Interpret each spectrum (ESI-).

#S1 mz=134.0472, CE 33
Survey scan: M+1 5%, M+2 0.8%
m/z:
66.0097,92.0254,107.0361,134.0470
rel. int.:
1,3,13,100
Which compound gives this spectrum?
C5H4N5-; most likely C5H5N5 as [M-H]-. No structure assigned. Elutes at 0.1 min.
Fragment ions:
92.0254 C4H2N3- loss of CH2N2
107.0361 C4H3N4- loss of HCN
134.0470 C5H4N5- precursor
Structure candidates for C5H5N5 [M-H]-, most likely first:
Adenine, Nc1nc[nH]c2ncnc1-2 0.32
not listed 0.68

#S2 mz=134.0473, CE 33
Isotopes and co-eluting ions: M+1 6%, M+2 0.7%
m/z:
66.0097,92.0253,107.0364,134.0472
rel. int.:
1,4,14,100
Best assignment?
C5H4N5-; most likely C5H5N5 as [M-H]-. No structure assigned. Elutes at 0.2 min.
Fragment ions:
92.0253 C4H2N3- loss of CH2N2
107.0364 C4H3N4- loss of HCN
134.0472 C5H4N5- precursor
Structure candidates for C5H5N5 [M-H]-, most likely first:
Adenine, Nc1nc[nH]c2ncnc1-2 0.32
1H-Pyrazolo[3,4-d]pyrimidin-4-amine, Nc1ncnc2[nH]ncc12 0.03
not listed 0.65

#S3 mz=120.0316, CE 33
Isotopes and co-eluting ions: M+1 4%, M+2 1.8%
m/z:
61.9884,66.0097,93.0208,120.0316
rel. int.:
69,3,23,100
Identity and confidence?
Not annotated. Elutes at 0.2 min.

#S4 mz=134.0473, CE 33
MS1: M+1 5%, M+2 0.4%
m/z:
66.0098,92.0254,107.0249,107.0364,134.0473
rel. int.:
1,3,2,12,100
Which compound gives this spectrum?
C5H4N5-; most likely C5H5N5 as [M-H]-. No structure assigned. Elutes at 0.3 min.
Fragment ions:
92.0254 C4H2N3- loss of CH2N2
107.0364 C4H3N4- loss of HCN
134.0473 C5H4N5- precursor
Structure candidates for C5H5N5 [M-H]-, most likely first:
Adenine, Nc1nc[nH]c2ncnc1-2 0.38
not listed 0.62

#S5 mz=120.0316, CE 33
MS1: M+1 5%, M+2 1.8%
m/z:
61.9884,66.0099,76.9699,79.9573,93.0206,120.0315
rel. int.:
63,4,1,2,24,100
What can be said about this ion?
No confident match or formula. Elutes at 0.3 min.

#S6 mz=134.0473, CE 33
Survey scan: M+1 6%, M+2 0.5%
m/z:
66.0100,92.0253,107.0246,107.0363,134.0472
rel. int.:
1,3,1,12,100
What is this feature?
C5H4N5-; most likely C5H5N5 as [M-H]-. No structure assigned. Elutes at 0.4 min.
Fragment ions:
92.0253 C4H2N3- loss of CH2N2
107.0363 C4H3N4- loss of HCN
134.0472 C5H4N5- precursor
Structure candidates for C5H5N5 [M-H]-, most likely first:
Adenine, Nc1nc[nH]c2ncnc1-2 0.38
not listed 0.62

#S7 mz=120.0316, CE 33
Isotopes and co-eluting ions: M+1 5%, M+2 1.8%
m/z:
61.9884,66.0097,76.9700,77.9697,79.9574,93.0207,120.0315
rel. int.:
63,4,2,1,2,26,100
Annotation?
Unknown. Elutes at 0.4 min.

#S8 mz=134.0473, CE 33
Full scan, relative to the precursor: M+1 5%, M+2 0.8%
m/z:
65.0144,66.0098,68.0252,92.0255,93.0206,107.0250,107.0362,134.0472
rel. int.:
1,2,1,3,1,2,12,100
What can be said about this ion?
C5H4N5-; most likely C5H5N5 as [M-H]-. No structure assigned. Elutes at 0.5 min.
Fragment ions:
65.0144 C3HN2- loss of C2H3N3
92.0255 C4H2N3- loss of CH2N2
107.0362 C4H3N4- loss of HCN
134.0472 C5H4N5- precursor
Structure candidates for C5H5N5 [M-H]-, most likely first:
Adenine, Nc1nc[nH]c2ncnc1-2 0.38
not listed 0.62

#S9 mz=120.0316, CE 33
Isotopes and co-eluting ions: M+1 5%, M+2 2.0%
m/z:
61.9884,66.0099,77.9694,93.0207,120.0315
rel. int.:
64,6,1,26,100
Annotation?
Unassigned. Elutes at 0.5 min.

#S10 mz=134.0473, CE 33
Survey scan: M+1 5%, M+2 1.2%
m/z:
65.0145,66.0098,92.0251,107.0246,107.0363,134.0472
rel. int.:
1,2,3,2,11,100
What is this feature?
C5H4N5-; most likely C5H5N5 as [M-H]-. No structure assigned. Elutes at 0.7 min.
Fragment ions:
65.0145 C3HN2- loss of C2H3N3
92.0251 C4H2N3- loss of CH2N2
107.0363 C4H3N4- loss of HCN
134.0472 C5H4N5- precursor
Structure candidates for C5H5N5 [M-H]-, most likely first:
Adenine, Nc1nc[nH]c2ncnc1-2 0.38
not listed 0.62

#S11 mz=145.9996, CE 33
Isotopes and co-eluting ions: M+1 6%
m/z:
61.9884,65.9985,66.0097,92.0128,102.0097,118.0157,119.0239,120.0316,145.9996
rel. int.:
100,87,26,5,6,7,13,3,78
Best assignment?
Unassigned. Elutes at 0.7 min.

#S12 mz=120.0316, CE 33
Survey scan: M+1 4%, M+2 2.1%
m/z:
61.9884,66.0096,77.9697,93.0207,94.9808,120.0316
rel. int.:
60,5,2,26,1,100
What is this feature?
No annotation. Elutes at 0.8 min.

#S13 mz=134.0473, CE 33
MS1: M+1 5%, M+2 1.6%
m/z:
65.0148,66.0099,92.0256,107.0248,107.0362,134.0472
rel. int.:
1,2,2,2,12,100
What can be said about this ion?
C5H4N5-; most likely C5H5N5 as [M-H]-. No structure assigned. Elutes at 0.9 min.
Fragment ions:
65.0148 C3HN2- loss of C2H3N3
92.0256 C4H2N3- loss of CH2N2
107.0362 C4H3N4- loss of HCN
134.0472 C5H4N5- precursor
Structure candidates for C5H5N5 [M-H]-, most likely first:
Adenine, Nc1nc[nH]c2ncnc1-2 0.38
not listed 0.62

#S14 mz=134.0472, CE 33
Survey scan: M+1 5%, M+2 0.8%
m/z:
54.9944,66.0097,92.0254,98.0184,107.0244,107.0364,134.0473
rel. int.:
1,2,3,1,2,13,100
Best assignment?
C5H4N5-; most likely C5H5N5 as [M-H]-. No structure assigned. Elutes at 1.0 min.
Fragment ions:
92.0254 C4H2N3- loss of CH2N2
107.0364 C4H3N4- loss of HCN
134.0473 C5H4N5- precursor
Structure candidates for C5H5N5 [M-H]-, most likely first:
Adenine, Nc1nc[nH]c2ncnc1-2 0.38
not listed 0.62

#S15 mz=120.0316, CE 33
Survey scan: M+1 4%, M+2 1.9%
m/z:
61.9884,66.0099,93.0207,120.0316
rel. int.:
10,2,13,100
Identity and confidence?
The ion is C4H2N5-. Elutes at 1.0 min.

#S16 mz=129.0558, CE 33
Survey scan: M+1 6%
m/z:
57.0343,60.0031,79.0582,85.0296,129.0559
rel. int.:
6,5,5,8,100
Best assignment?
The ion is C6H9O3-. Elutes at 1.1 min.
Fragment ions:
57.0343 C3H5O- loss of C3H4O2
85.0296 C4H5O2- loss of C2H4O
129.0559 C6H9O3- precursor

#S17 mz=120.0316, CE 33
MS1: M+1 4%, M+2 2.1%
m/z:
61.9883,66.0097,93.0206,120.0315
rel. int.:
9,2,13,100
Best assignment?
The ion is C4H2N5-. Elutes at 1.1 min.

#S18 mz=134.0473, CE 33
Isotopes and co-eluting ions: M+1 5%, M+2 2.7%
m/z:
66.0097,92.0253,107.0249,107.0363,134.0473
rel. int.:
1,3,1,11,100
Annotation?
C5H4N5-; most likely C5H5N5 as [M-H]-. No structure assigned. Elutes at 1.1 min.
Fragment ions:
92.0253 C4H2N3- loss of CH2N2
107.0363 C4H3N4- loss of HCN
134.0473 C5H4N5- precursor
Structure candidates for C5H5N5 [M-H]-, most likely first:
Adenine, Nc1nc[nH]c2ncnc1-2 0.38
not listed 0.62

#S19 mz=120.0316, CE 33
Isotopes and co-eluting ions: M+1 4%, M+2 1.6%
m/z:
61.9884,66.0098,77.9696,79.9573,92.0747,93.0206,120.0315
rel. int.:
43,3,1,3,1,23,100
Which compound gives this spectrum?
Unknown. Elutes at 1.2 min.

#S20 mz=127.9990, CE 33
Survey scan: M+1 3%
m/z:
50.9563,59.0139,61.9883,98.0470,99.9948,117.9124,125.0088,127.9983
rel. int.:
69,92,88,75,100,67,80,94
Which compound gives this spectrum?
Not annotated. Elutes at 1.2 min.

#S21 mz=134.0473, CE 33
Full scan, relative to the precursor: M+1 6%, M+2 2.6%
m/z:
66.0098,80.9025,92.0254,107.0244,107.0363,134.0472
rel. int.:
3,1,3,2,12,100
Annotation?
C5H4N5-; most likely C5H5N5 as [M-H]-. No structure assigned. Elutes at 1.2 min.
Fragment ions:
92.0254 C4H2N3- loss of CH2N2
107.0363 C4H3N4- loss of HCN
134.0472 C5H4N5- precursor
Structure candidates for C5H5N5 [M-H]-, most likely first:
Adenine, Nc1nc[nH]c2ncnc1-2 0.38
not listed 0.62

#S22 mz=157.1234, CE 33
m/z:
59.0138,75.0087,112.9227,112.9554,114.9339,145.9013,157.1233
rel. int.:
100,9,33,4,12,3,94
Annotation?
C9H17O2-; most likely C9H18O2 as [M-H]-. No structure assigned. Elutes at 1.3 min.
Fragment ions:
59.0138 C2H3O2- loss of C7H14
157.1233 C9H17O2- precursor
Structure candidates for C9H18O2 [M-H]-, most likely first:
Heptyl acetate, CCCCCCCOC(C)=O 0.14
3,5,5-trimethyl-hexanoic acid, CC(CC(=O)O)CC(C)(C)C 0.07
not listed 0.79

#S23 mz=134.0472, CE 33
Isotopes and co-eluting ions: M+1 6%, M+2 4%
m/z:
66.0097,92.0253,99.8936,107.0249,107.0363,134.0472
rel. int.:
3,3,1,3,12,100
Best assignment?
C5H4N5-; most likely C5H5N5 as [M-H]-. No structure assigned. Elutes at 1.3 min.
Fragment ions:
92.0253 C4H2N3- loss of CH2N2
107.0363 C4H3N4- loss of HCN
134.0472 C5H4N5- precursor
Structure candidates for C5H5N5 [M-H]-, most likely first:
Adenine, Nc1nc[nH]c2ncnc1-2 0.38
not listed 0.62

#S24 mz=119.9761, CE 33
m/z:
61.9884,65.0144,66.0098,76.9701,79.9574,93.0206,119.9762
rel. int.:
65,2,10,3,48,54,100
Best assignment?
The ion is C2H2NO3S-. Elutes at 1.3 min.
Fragment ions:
76.9701 CHO2S- loss of HNCO
119.9762 C2H2NO3S- precursor

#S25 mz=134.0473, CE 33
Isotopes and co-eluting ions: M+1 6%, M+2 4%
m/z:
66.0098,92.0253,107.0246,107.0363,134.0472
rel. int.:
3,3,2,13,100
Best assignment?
C5H4N5-; most likely C5H5N5 as [M-H]-. No structure assigned. Elutes at 1.4 min.
Fragment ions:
92.0253 C4H2N3- loss of CH2N2
107.0363 C4H3N4- loss of HCN
134.0472 C5H4N5- precursor
Structure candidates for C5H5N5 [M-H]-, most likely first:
Adenine, Nc1nc[nH]c2ncnc1-2 0.38
not listed 0.62

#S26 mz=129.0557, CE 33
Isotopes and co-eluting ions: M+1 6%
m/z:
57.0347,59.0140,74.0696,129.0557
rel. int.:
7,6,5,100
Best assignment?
The ion is C6H9O3-. Elutes at 1.4 min.
Fragment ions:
57.0347 C3H5O- loss of C3H4O2
59.0140 C2H3O2- loss of C4H6O
129.0557 C6H9O3- precursor

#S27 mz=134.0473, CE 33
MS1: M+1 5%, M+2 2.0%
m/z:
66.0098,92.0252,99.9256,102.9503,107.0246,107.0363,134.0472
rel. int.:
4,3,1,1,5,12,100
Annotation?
C5H4N5-; most likely C5H5N5 as [M-H]-. No structure assigned. Elutes at 1.5 min.
Fragment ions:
92.0252 C4H2N3- loss of CH2N2
107.0363 C4H3N4- loss of HCN
134.0472 C5H4N5- precursor
Structure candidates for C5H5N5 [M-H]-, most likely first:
Adenine, Nc1nc[nH]c2ncnc1-2 0.38
not listed 0.62

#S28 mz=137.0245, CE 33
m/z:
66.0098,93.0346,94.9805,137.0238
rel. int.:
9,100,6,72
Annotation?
C7H5O3-; most likely C7H6O3 as [M-H]-. No structure assigned. Elutes at 1.5 min.
Fragment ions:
93.0346 C6H5O- loss of CO2
137.0238 C7H5O3- precursor
Structure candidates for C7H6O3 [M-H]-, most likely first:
Salicylic acid, O=C(O)c1ccccc1O 0.15
not listed 0.85

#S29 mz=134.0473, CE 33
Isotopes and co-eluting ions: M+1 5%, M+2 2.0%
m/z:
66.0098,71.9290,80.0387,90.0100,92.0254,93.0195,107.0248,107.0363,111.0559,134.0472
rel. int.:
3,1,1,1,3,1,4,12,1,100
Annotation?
C5H4N5-; most likely C5H5N5 as [M-H]-. No structure assigned. Elutes at 1.6 min.
Fragment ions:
90.0100 C4N3- loss of CH4N2
92.0254 C4H2N3- loss of CH2N2
107.0363 C4H3N4- loss of HCN
134.0472 C5H4N5- precursor
Structure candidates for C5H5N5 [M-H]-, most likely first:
Adenine, Nc1nc[nH]c2ncnc1-2 0.37
not listed 0.63

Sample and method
MS platform: Thermo Orbitrap Exploris 120
Preparation in this study: 25 mg colon homogenized in cold 80% methanol, dried, reconstituted; HILIC (BEH Amide) LC on Orbitrap Exploris 120, negative ESI, m/z 70-1050; pooled QC injected every 10 runs.
Study design: Tests whether loss of TIGAR in intestinal epithelium changes glycolysis and pentose phosphate pathway metabolites in mouse colon. Colon tissue from floxed control and epithelium-specific TIGAR knockout mice was compared with and without DSS-induced colitis, 3 mice per group.
Run details: run type: pooled QC; chromatography: HILIC; ACQUITY UPLC BEH Amide (150 x 2.1 mm, 1.7 μm); material: Colon
Project: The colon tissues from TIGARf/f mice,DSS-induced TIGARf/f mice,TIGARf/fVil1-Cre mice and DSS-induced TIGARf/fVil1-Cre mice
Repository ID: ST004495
